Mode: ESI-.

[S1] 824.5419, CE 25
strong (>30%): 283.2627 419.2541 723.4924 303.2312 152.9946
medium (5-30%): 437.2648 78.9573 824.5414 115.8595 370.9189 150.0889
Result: Lipid PS 39:4 (C45H80NO10P, [M-H]-); chains and positions are not fixed. Observed at 9.3 min.
Assigned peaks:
- 152.9946 C3H6O5P-
- 283.2627 C18H35O2-
- 303.2312 C20H31O2-
- 419.2541 C21H40O6P-
- 437.2648 C21H42O7P-
- 723.4924 C41H72O8P-
- 824.5414 C45H79NO10P- (precursor)

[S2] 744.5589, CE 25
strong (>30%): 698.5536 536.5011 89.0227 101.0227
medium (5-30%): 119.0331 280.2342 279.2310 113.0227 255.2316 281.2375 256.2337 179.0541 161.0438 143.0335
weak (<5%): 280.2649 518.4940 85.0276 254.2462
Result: Ion formula C41H78NO10-; adduct and structure open. Observed at 9.4 min.
Assigned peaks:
- 101.0227 C4H5O3-
- 113.0227 C5H5O3-
- 143.0335 C6H7O4-
- 161.0438 C6H9O5-
- 179.0541 C6H11O6-
- 255.2316 C16H31O2-
- 279.2310 C18H31O2-
- 536.5011 C34H66NO3-
- 698.5536 C40H76NO8- loss of CH2O2

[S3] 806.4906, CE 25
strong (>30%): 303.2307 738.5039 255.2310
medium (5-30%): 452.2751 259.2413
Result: Lipid PE 36:4 (C41H74NO8P, [M-H+HCOONa]-); chains and positions are not fixed. This ion alone may not settle the call. Observed at 9.4 min.
Assigned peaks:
- 255.2310 C16H31O2-
- 259.2413 C19H31-
- 303.2307 C20H31O2-
- 738.5039 C41H73NO8P- loss of CHNaO2

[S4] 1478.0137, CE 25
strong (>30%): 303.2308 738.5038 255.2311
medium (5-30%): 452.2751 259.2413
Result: Ion formula C82H147N2O16P2-; adduct and structure open. This ion alone may not settle the call. Observed at 9.4 min.
Assigned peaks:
- 255.2311 C16H31O2-
- 259.2413 C19H31-
- 303.2308 C20H31O2-
- 452.2751 C21H43NO7P-

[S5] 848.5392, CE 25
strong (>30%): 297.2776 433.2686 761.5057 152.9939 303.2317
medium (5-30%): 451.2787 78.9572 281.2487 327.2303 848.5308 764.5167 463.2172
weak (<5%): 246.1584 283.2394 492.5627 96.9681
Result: [M-H]- of PS 19:0_22:6, C47H80NO10P (rule-based lipid annotation). Double-bond positions are not determined. Observed at 9.5 min.
Assigned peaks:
- 152.9939 C3H6O5P-
- 297.2776 C19H37O2-
- 327.2303 C22H31O2-
- 433.2686 C22H42O6P-
- 451.2787 C22H44O7P-
- 761.5057 C44H74O8P- loss of C3H5NO2
- 764.5167 C43H75NO8P- loss of C4H4O2
- 848.5308 C47H79NO10P- (precursor)

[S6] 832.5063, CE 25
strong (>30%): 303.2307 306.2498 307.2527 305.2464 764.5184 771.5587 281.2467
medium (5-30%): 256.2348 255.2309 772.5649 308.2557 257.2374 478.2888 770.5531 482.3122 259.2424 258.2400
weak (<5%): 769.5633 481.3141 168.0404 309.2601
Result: Lipid PE 38:5 (C43H76NO8P, [M-H+HCOONa]-); chains and positions are not fixed. This ion alone may not settle the call. Observed at 9.5 min.
Assigned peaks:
- 255.2309 C16H31O2-
- 281.2467 C18H33O2-
- 303.2307 C20H31O2-
- 305.2464 C20H33O2-
- 481.3141 C27H45O7-
- 764.5184 C43H75NO8P- loss of CHNaO2

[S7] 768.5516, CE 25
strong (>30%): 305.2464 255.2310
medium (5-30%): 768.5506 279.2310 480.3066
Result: Ion formula C43H79NO8P-; adduct and structure open. Observed at 9.6 min.
Assigned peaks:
- 255.2310 C16H31O2-
- 279.2310 C18H31O2-
- 305.2464 C20H33O2-
- 480.3066 C23H47NO7P-
- 768.5506 C43H79NO8P- (precursor)

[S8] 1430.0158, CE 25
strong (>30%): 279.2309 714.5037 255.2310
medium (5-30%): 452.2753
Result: Ion formula C78H147N2O16P2-; adduct and structure open. This ion alone may not settle the call. Observed at 9.6 min.
Assigned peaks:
- 255.2310 C16H31O2-
- 279.2309 C18H31O2-
- 452.2753 C21H43NO7P-

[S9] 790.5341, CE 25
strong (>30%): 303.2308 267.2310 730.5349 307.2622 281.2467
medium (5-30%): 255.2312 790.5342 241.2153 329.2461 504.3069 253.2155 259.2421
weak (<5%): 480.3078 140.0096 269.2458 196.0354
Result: C45H77NO8P-; most likely C45H78NO8P as [M-H]-. No structure assigned. Observed at 9.6 min.
Assigned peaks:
- 241.2153 C15H29O2-
- 253.2155 C16H29O2-
- 255.2312 C16H31O2-
- 259.2421 C19H31-
- 267.2310 C17H31O2-
- 281.2467 C18H33O2-
- 303.2308 C20H31O2-
- 307.2622 C20H35O2-
- 329.2461 C22H33O2-
- 480.3078 C30H42NO4-
- 504.3069 C25H47NO7P-
- 790.5342 C45H77NO8P- (precursor)

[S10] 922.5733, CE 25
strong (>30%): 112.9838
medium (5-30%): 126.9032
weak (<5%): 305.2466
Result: Ion formula C48H86NNaO12P-; adduct and structure open. This ion alone may not settle the call. Observed at 9.6 min.
Assigned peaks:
- 112.9838 C2H2NaO4-

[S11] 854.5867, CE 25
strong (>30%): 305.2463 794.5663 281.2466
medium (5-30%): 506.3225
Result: [M+HCOO]- of PC 18:1_20:3, C46H84NO8P (rule-based lipid annotation). Chain lengths come from the fragments; sn-positions and double-bond positions are open. Observed at 9.6 min.
Assigned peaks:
- 281.2466 C18H33O2-
- 305.2463 C20H33O2-
- 506.3225 C25H49NO7P-
- 794.5663 C45H81NO8P- loss of C2H4O2

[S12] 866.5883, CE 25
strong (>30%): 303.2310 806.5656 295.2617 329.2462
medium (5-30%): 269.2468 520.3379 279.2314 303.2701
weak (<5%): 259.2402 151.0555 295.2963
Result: Head-group and chain ions give phosphatidylcholine: PC 19:1_20:4, C47H84NO8P, [M+HCOO]-. Observed at 9.7 min.
Assigned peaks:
- 259.2402 C19H31-
- 269.2468 C17H33O2-
- 279.2314 C18H31O2-
- 295.2617 C19H35O2-
- 303.2310 C20H31O2-
- 329.2462 C22H33O2-
- 520.3379 C26H51NO7P-
- 806.5656 C46H81NO8P- loss of C2H4O2

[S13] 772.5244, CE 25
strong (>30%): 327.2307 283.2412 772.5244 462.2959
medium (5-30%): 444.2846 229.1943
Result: C45H75NO7P-; most likely C45H76NO7P as [M-H]-. No structure assigned. Class: Glycerophospholipids. Observed at 9.7 min.
Assigned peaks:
- 229.1943 C17H25-
- 283.2412 C21H31-
- 327.2307 C22H31O2-
- 444.2846 C23H43NO5P-
- 462.2959 C23H45NO6P-
- 772.5244 C45H75NO7P- (precursor)

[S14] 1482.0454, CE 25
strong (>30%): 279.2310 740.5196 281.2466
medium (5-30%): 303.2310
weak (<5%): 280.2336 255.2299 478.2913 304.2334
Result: Ion formula C82H151N2O16P2-; adduct and structure open. This ion alone may not settle the call. Observed at 9.7 min.
Assigned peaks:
- 279.2310 C18H31O2-
- 281.2466 C18H33O2-
- 303.2310 C20H31O2-

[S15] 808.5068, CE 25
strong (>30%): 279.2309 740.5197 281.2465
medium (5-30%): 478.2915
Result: Ion formula C42H76NNaO10P-; adduct and structure open. This ion alone may not settle the call. Observed at 9.7 min.
Assigned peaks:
- 279.2309 C18H31O2-
- 281.2465 C18H33O2-
- 478.2915 C23H45NO7P-
- 740.5197 C41H75NO8P- loss of CHNaO2

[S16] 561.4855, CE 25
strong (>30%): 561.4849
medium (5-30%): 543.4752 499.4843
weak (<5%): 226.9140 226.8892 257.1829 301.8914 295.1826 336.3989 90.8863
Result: Ion formula C36H65O4-; adduct and structure open. Observed at 9.7 min.
Possible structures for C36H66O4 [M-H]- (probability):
- CCCCCCCCC1C(CCCCCC)C=CC(CCCCCCCC(=O)O)C1CCCCCCCC(=O)O, p=9%
- CCCCCCCCC1C(CCCCCCCC(=O)O)C=CC(CCCCCC)C1CCCCCCCC(=O)O, p=3%
- none of these, p=88%
Assigned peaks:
- 499.4843 C35H63O- loss of CH2O3
- 543.4752 C36H63O3- loss of H2O
- 561.4849 C36H65O4- (precursor)

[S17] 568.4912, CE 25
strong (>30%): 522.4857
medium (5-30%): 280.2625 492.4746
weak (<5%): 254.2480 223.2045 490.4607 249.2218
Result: Ion formula C34H66NO5-; adduct and structure open. Observed at 9.7 min.
Assigned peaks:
- 280.2625 C18H34NO-
- 492.4746 C32H62NO2- loss of C2H4O3
- 522.4857 C33H64NO3- loss of CH2O2

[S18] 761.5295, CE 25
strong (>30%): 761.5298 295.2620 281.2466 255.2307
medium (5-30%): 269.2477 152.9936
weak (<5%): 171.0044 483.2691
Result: Fragments are those of a phosphatidylglycerol (or its isomer BMP). Mass fits PG 35:1, C41H79O10P, as [M-H]-. Observed at 9.7 min.
Assigned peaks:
- 171.0044 C3H8O6P-
- 255.2307 C16H31O2-
- 281.2466 C18H33O2-
- 295.2620 C19H35O2-
- 761.5298 C41H78O10P- (precursor)

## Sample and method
Instrument: Thermo Q Exactive Plus Orbitrap
Method: negative mode, reversed phase C18
Run type: pooled QC
This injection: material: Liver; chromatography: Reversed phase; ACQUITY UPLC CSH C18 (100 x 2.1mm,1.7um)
Study: Lipidomics study on the effect of LBP protein on hepatic lipid composition in mice
